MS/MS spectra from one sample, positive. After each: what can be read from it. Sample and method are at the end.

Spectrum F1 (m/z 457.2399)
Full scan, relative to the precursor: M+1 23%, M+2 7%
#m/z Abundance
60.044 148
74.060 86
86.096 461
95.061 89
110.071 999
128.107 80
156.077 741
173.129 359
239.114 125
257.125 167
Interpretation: Ion C19H33N6O7+, likely [M+H]+ of C19H32N6O7; structure open. Confidence 0.99. RT = 10.8 min Energy setting: 50.
Peak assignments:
- 60.044 = C2H6NO+
- 74.060 = C3H8NO+
- 86.096 = C5H12N+
- 95.061 = C5H7N2+
- 110.071 = C5H8N3+
- 128.107 = C7H14NO+
- 156.077 = C6H10N3O2+
- 173.129 = C8H17N2O2+
- 239.114 = C10H15N4O3+
- 257.125 = C10H17N4O4+
Ranked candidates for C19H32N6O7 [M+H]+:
- CC(C)CC(NC(=O)C(N)CO)C(=O)NC(C(=O)NC(Cc1cnc[nH]1)C(=O)O)C(C)O (in silico), p=0.07
- CCC(C)C(NC(=O)C(N)CO)C(=O)NC(C(=O)NC(Cc1cnc[nH]1)C(=O)O)C(C)O (in silico), p=0.06
- other, p=0.87

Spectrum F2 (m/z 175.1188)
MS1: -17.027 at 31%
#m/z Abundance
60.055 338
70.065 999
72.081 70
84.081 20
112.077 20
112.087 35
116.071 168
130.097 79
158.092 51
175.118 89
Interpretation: [M+H]+, C6H14N4O2, N=C(N)NCCCC(N)C(=O)O, Arginine [level 2] Stereochemistry is not determined. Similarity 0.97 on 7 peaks. RT = 10.9 min Energy setting: 50.
Peak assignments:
- 70.065 = C4H8N+
- 72.081 = C4H10N+
- 112.087 = C5H10N3+ (loss of CH5NO2)
- 116.071 = C5H10NO2+ (loss of CH5N3)
- 130.097 = C5H12N3O+ (loss of CH3NO)
- 158.092 = C6H12N3O2+ (loss of NH3)
- 175.118 = C6H15N4O2+ (precursor)

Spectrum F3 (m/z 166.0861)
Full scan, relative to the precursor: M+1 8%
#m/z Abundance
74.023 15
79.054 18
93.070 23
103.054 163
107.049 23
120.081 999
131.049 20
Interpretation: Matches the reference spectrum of Phenylalanine. Formula C9H11NO2, ion [M+H]+, structure NC(Cc1ccccc1)C(=O)O. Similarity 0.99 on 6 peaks. RT = 10.8 min Energy setting: 50.
Peak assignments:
- 79.054 = C6H7+ (loss of C3H5NO2)
- 93.070 = C7H9+ (loss of C2H3NO2)
- 103.054 = C8H7+ (loss of CH5NO2)
- 107.049 = C7H7O+ (loss of C2H5NO)
- 120.081 = C8H10N+ (loss of CH2O2)
- 131.049 = C9H7O+ (loss of H2O + NH3)

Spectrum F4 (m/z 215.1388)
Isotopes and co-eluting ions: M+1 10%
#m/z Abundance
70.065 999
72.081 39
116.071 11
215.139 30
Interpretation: The ion is C10H19N2O3+. Likely class: Carboxylic acids and derivatives. Possibly formed in the source. Confidence 1.00. RT = 10.8 min Energy setting: 50.
Peak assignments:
- 70.065 = C4H8N+
- 215.139 = C10H19N2O3+ (precursor)

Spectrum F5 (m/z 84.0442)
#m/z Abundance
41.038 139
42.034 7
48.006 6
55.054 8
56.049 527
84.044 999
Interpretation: The ion is C4H6NO+. Confidence 1.00. RT = 10.8 min Energy setting: 50.
Peak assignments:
- 41.038 = C3H5+ (loss of HNCO)
- 56.049 = C3H6N+ (loss of CO)
- 84.044 = C4H6NO+ (precursor)

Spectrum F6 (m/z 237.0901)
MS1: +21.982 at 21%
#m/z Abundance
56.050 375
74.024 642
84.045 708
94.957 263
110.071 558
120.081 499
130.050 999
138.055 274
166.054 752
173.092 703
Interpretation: Ion C8H17N2O4S+, likely [M+H]+ of C8H16N2O4S; structure open. Likely class: Carboxylic acids and derivatives. Confidence 0.97. RT = 10.8 min Energy setting: 50.
Peak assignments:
- 56.050 = C3H6N+
- 74.024 = C2H4NO2+
- 84.045 = C4H6NO+
- 120.081 = C8H10N+
- 130.050 = C5H8NO3+
- 138.055 = C7H8NO2+ (loss of CH9NO2S)
- 166.054 = C5H12NO3S+ (loss of C3H5NO)
- 173.092 = C7H13N2O3+ (loss of CH4OS)
Ranked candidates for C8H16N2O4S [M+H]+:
- 2-(2-aminopropanoylamino)-4-methylsulfinylbutanoic acid, CC(N)C(=O)NC(CCS(C)=O)C(=O)O, p=0.28
- other, p=0.72

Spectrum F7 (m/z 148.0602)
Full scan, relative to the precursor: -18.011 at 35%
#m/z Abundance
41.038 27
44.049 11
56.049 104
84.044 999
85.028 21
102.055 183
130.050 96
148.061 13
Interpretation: Neutral formula C5H9NO4 ([M+H]+); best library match glutamic acid, SMILES NC(CCC(=O)O)C(=O)O. Isomers are not excluded. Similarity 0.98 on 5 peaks. RT = 10.8 min Energy setting: 50.
Peak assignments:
- 56.049 = C3H6N+ (loss of C2H4O4)
- 84.044 = C4H6NO+ (loss of CH2O2 + H2O)
- 85.028 = C4H5O2+ (loss of CH5NO2)
- 102.055 = C4H8NO2+ (loss of CH2O2)
- 130.050 = C5H8NO3+ (loss of H2O)
- 148.061 = C5H10NO4+ (precursor)

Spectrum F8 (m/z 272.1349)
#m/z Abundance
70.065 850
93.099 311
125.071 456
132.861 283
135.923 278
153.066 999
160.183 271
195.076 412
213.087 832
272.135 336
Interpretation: Ion C10H18N5O4+, likely [M+H]+ of C10H17N5O4; structure open. Likely class: Carboxylic acids and derivatives. Confidence 0.94. RT = 10.8 min Energy setting: 50.
Peak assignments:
- 70.065 = C4H8N+
- 125.071 = C6H9N2O+
- 153.066 = C7H9N2O2+
- 195.076 = C9H11N2O3+ (loss of CH7N3O)
- 213.087 = C9H13N2O4+ (loss of CH5N3)
- 272.135 = C10H18N5O4+ (precursor)
Ranked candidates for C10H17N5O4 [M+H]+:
- cyclo(L-arginyl-aspartyl), N=C(N)NCCCC1NC(=O)C(CC(=O)O)NC1=O, p=0.25
- other, p=0.75

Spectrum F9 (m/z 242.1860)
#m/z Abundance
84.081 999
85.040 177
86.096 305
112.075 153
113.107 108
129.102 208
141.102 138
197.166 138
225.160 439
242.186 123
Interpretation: Ion C12H24N3O2+, likely [M+H]+ of C12H23N3O2; structure open. Confidence 0.75. RT = 10.9 min Energy setting: 50.
Peak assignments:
- 84.081 = C5H10N+
- 85.040 = C3H5N2O+
- 86.096 = C5H12N+
- 112.075 = C6H10NO+
- 113.107 = C6H13N2+
- 129.102 = C6H13N2O+
- 141.102 = C7H13N2O+
- 225.160 = C12H21N2O2+ (loss of NH3)
- 242.186 = C12H24N3O2+ (precursor)
Ranked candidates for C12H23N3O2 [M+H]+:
- 3-(4-aminobutyl)-6-(2-methylpropyl)piperazine-2,5-dione, CC(C)CC1NC(=O)C(CCCCN)NC1=O, p=0.24
- 3-(4-aminobutyl)-6-[(2S)-butan-2-yl]piperazine-2,5-dione, CCC(C)C1NC(=O)C(CCCCN)NC1=O (in silico), p=0.04
- other, p=0.72

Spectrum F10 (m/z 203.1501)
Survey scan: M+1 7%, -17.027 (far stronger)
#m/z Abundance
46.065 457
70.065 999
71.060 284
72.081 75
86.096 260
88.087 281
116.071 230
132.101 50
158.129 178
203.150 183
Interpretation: Ion C8H19N4O2+, likely [M+H]+ of C8H18N4O2; structure open. Confidence 0.99. RT = 10.8 min Energy setting: 50.
Peak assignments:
- 46.065 = C2H8N+
- 70.065 = C4H8N+
- 71.060 = C3H7N2+
- 72.081 = C4H10N+
- 86.096 = C5H12N+
- 88.087 = C3H10N3+
- 116.071 = C5H10NO2+ (loss of C3H9N3)
- 132.101 = C6H14NO2+ (loss of C2H5N3)
- 158.129 = C7H16N3O+ (loss of CH3NO)
- 203.150 = C8H19N4O2+ (precursor)

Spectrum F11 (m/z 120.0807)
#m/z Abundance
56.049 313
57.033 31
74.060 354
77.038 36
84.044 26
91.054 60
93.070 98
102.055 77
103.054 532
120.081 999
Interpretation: The ion is C8H10N+. Possibly formed in the source. Confidence 1.00. RT = 10.8 min Energy setting: 50.
Peak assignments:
- 56.049 = C3H6N+ (loss of C5H4)
- 77.038 = C6H5+ (loss of C2H5N)
- 91.054 = C7H7+ (loss of CH3N)
- 93.070 = C7H9+ (loss of HCN)
- 103.054 = C8H7+ (loss of NH3)
- 120.081 = C8H10N+ (precursor)

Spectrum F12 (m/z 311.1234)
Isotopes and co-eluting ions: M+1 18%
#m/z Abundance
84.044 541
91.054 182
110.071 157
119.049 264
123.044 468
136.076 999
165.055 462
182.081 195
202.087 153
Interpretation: [M+H]+, C14H18N2O6, NC(CCC(=O)NC(Cc1ccc(O)cc1)C(=O)O)C(=O)O, Glutamyltyrosine [level 2] The isomer alpha-Glutamyl-Tyrosine (NC(CCC(=O)O)C(=O)NC(Cc1ccc(O)cc1)C(=O)O) fits about as well. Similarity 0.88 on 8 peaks. RT = 10.8 min Energy setting: 50.
Peak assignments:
- 84.044 = C4H6NO+
- 91.054 = C7H7+
- 119.049 = C8H7O+
- 123.044 = C7H7O2+
- 136.076 = C8H10NO+
- 165.055 = C9H9O3+
- 182.081 = C9H12NO3+
- 202.087 = C12H12NO2+

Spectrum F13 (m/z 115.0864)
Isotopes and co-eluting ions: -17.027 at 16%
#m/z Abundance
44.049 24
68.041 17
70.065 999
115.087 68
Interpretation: The ion is C5H11N2O+. Possibly formed in the source. Confidence 1.00. RT = 10.8 min Energy setting: 50.
Peak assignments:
- 70.065 = C4H8N+ (loss of CH3NO)
- 115.087 = C5H11N2O+ (precursor)

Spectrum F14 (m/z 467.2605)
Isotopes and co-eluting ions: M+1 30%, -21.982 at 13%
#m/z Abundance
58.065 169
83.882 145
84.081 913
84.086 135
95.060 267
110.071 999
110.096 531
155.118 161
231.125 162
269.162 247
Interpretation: C21H35N6O6+ fits the precursor and fragments; [M+H]+ of C21H34N6O6. Structure not assigned. RT = 10.9 min Energy setting: 50.
Peak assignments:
- 58.065 = C3H8N+
- 84.081 = C5H10N+
- 95.060 = C5H7N2+
- 110.071 = C5H8N3+
- 110.096 = C7H12N+
- 155.118 = C8H15N2O+
- 231.125 = C12H15N4O+
- 269.162 = C14H23NO4+•

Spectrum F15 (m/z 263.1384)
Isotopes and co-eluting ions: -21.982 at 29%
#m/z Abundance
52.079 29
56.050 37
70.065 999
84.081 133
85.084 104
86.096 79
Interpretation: Ion C14H19N2O3+, likely [M+H]+ of C14H18N2O3; structure open. Confidence 0.97. RT = 10.8 min Energy setting: 50.
Peak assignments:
- 70.065 = C4H8N+
- 84.081 = C5H10N+
- 86.096 = C5H12N+
Ranked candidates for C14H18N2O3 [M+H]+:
- Prolylyphenylalanine, O=C(O)C(Cc1ccccc1)NC(=O)C1CCCN1, p=0.16
- other, p=0.84

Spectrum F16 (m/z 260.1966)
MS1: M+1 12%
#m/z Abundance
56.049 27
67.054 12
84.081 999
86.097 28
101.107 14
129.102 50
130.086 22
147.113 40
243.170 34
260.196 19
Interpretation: Neutral formula C12H25N3O3 ([M+H]+); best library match H-Lys-Leu-OH, SMILES CC(C)CC(NC(=O)C(N)CCCCN)C(=O)O. Isomers are not excluded. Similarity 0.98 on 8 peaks. RT = 10.8 min Energy setting: 50.
Peak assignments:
- 56.049 = C3H6N+
- 67.054 = C5H7+
- 84.081 = C5H10N+
- 86.097 = C5H12N+
- 101.107 = C5H13N2+
- 129.102 = C6H13N2O+
- 130.086 = C6H12NO2+
- 147.113 = C6H15N2O2+
- 243.170 = C12H23N2O3+ (loss of NH3)
- 260.196 = C12H26N3O3+ (precursor)

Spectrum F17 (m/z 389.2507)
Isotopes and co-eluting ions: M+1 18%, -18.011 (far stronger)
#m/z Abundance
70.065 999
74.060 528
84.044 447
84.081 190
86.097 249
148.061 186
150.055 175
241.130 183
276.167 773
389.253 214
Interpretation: Ion C16H33N6O5+, likely [M+H]+ of C16H32N6O5; structure open. Confidence 0.95. RT = 10.8 min Energy setting: 50.
Peak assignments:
- 70.065 = C4H8N+
- 74.060 = C3H8NO+
- 84.044 = C4H6NO+
- 84.081 = C5H10N+
- 86.097 = C5H12N+
- 150.055 = C8H8NO2+
- 241.130 = C10H17N4O3+
- 276.167 = C10H22N5O4+
- 389.253 = C16H33N6O5+ (precursor)

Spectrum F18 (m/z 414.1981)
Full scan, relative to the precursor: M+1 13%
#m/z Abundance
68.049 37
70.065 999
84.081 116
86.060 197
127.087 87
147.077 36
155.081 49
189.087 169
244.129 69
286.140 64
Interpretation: Ion C17H28N5O7+, likely [M+H]+ of C17H27N5O7; structure open. Confidence 0.97. RT = 10.8 min Energy setting: 50.
Peak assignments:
- 70.065 = C4H8N+
- 84.081 = C5H10N+
- 86.060 = C4H8NO+
- 127.087 = C6H11N2O+
- 155.081 = C7H11N2O2+
- 189.087 = C7H13N2O4+
- 244.129 = C10H18N3O4+
- 286.140 = C12H20N3O5+

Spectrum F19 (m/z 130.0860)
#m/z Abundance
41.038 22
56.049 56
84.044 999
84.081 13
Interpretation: The ion is C6H12NO2+. Possibly formed in the source. Confidence 1.00. RT = 10.9 min Energy setting: 50.
Peak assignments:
- 56.049 = C3H6N+ (loss of C3H6O2)
- 84.044 = C4H6NO+ (loss of C2H6O)

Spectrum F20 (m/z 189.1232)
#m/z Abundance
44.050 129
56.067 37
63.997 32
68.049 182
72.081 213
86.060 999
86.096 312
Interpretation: The ion is C8H17N2O3+. Likely class: Carboxylic acids and derivatives. Possibly formed in the source. Confidence 1.00. RT = 10.8 min Energy setting: 50.
Peak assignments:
- 44.050 = C2H6N+
- 68.049 = C4H6N+
- 72.081 = C4H10N+
- 86.060 = C4H8NO+
- 86.096 = C5H12N+

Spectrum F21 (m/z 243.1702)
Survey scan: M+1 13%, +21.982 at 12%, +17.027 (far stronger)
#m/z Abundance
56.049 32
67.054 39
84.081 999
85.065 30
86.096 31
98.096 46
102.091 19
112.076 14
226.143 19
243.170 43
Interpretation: The ion is C12H23N2O3+. Confidence 0.99. RT = 10.9 min Energy setting: 50.
Peak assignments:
- 84.081 = C5H10N+
- 98.096 = C6H12N+
- 243.170 = C12H23N2O3+ (precursor)

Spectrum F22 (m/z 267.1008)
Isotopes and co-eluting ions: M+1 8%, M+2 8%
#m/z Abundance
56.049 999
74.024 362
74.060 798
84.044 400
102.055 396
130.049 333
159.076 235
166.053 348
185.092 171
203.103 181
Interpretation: Ion C9H19N2O5S+, likely [M+H]+ of C9H18N2O5S; structure open. Confidence 1.00. RT = 10.8 min Energy setting: 50.
Peak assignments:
- 56.049 = C3H6N+
- 74.024 = C2H4NO2+
- 74.060 = C3H8NO+
- 84.044 = C4H6NO+
- 102.055 = C4H8NO2+
- 130.049 = C5H8NO3+
- 159.076 = C6H11N2O3+
- 166.053 = C5H12NO3S+
- 185.092 = C8H13N2O3+ (loss of CH6O2S)
- 203.103 = C8H15N2O4+ (loss of CH4OS)
Ranked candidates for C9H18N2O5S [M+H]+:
- CC(O)C(N)C(=O)NC(CCS(C)=O)C(=O)O, p=0.31
- other, p=0.69

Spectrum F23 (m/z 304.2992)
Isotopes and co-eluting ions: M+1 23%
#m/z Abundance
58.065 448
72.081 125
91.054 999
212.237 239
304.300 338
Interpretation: [M]+ of C21H38N: Benzododecinium, CCCCCCCCCCCC[N+](C)(C)Cc1ccccc1, or an isomer much like it. Confidence 0.97. RT = 10.9 min Energy setting: 50.
Peak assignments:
- 58.065 = C3H8N+
- 72.081 = C4H10N+
- 91.054 = C7H7+
- 212.237 = C14H30N+ (loss of C7H8)
- 304.300 = C21H38N+ (precursor)
Ranked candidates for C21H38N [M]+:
- Benzododecinium, CCCCCCCCCCCC[N+](C)(C)Cc1ccccc1, p=0.97
- other, p=0.03

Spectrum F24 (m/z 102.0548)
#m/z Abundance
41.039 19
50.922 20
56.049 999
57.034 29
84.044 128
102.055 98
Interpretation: The ion is C4H8NO2+. Possibly formed in the source. Confidence 1.00. RT = 10.8 min Energy setting: 50.
Peak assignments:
- 56.049 = C3H6N+ (loss of CH2O2)
- 84.044 = C4H6NO+ (loss of H2O)
- 102.055 = C4H8NO2+ (precursor)

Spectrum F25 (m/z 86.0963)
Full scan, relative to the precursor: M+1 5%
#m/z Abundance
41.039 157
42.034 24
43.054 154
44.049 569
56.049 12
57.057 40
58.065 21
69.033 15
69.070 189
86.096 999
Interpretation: The ion is C5H12N+. Possibly formed in the source. Confidence 1.00. RT = 10.9 min Energy setting: 50.
Peak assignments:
- 41.039 = C3H5+ (loss of C2H7N)
- 42.034 = C2H4N+ (loss of C3H8)
- 43.054 = C3H7+ (loss of C2H5N)
- 44.049 = C2H6N+ (loss of C3H6)
- 69.070 = C5H9+ (loss of NH3)
- 86.096 = C5H12N+ (precursor)

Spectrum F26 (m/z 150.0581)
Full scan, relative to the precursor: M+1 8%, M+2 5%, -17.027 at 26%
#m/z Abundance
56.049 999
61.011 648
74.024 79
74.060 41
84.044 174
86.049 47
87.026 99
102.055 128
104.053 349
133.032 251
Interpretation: C5H11NO2S, seen as [M+H]+. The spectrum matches Methionine, CSCCC(N)C(=O)O (MSI level 2). Stereochemistry is not determined. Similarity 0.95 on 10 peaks. RT = 10.8 min Energy setting: 50.
Peak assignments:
- 56.049 = C3H6N+ (loss of C2H6O2S)
- 61.011 = C2H5S+ (loss of C3H7NO2)
- 74.024 = C2H4NO2+ (loss of C3H8S)
- 74.060 = C3H8NO+ (loss of C2H4OS)
- 84.044 = C4H6NO+ (loss of CH6OS)
- 87.026 = C4H7S+ (loss of CH5NO2)
- 102.055 = C4H8NO2+ (loss of CH4S)
- 104.053 = C4H10NS+ (loss of CH2O2)
- 133.032 = C5H9O2S+ (loss of NH3)

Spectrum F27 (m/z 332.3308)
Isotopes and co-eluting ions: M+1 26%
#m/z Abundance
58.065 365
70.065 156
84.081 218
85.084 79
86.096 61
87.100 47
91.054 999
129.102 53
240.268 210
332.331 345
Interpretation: The ion is C23H42N+. Likely class: Benzene and substituted derivatives. Confidence 1.00. RT = 10.8 min Energy setting: 50.
Peak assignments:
- 58.065 = C3H8N+
- 70.065 = C4H8N+
- 84.081 = C5H10N+
- 86.096 = C5H12N+
- 91.054 = C7H7+
- 240.268 = C16H34N+ (loss of C7H8)
- 332.331 = C23H42N+ (precursor)

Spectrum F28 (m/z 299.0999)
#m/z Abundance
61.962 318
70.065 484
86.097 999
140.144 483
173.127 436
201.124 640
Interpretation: Ion C9H20N2O7P+, likely [M+H]+ of C9H19N2O7P; structure open. Confidence 0.92. RT = 10.8 min Energy setting: 50.
Peak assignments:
- 70.065 = C4H8N+
- 86.097 = C5H12N+
- 140.144 = C9H18N+
- 173.127 = C8H17N2O2+
- 201.124 = C9H17N2O3+ (loss of H3PO4)
Ranked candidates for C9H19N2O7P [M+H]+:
- CCC(C)C(NC(=O)C(N)COP(=O)(O)O)C(=O)O (in silico), p=0.08
- CC(C)CC(NC(=O)C(N)COP(=O)(O)O)C(=O)O (in silico), p=0.04
- other, p=0.88

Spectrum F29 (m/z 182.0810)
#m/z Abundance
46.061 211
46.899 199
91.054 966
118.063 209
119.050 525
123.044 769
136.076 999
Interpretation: C9H11NO3, seen as [M+H]+. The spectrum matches Tyrosine, NC(Cc1ccc(O)cc1)C(=O)O (MSI level 2). The isomer 3-Hydroxyphenylalanine (NC(Cc1cccc(O)c1)C(=O)O) fits about as well. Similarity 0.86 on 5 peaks. RT = 10.8 min Energy setting: 50.
Peak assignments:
- 91.054 = C7H7+ (loss of C2H5NO3)
- 119.050 = C8H7O+ (loss of CH5NO2)
- 123.044 = C7H7O2+ (loss of C2H5NO)
- 136.076 = C8H10NO+ (loss of CH2O2)

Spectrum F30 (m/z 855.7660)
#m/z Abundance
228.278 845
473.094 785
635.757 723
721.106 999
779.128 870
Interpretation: No annotation. RT = 10.8 min Energy setting: 50.

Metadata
Species: Escherichia coli
Acquired on: Thermo Orbitrap Exploris 240
Strain: clinical isolate
Material: culture supernatant
Time: 2 h
Dose: 4x MIC
Data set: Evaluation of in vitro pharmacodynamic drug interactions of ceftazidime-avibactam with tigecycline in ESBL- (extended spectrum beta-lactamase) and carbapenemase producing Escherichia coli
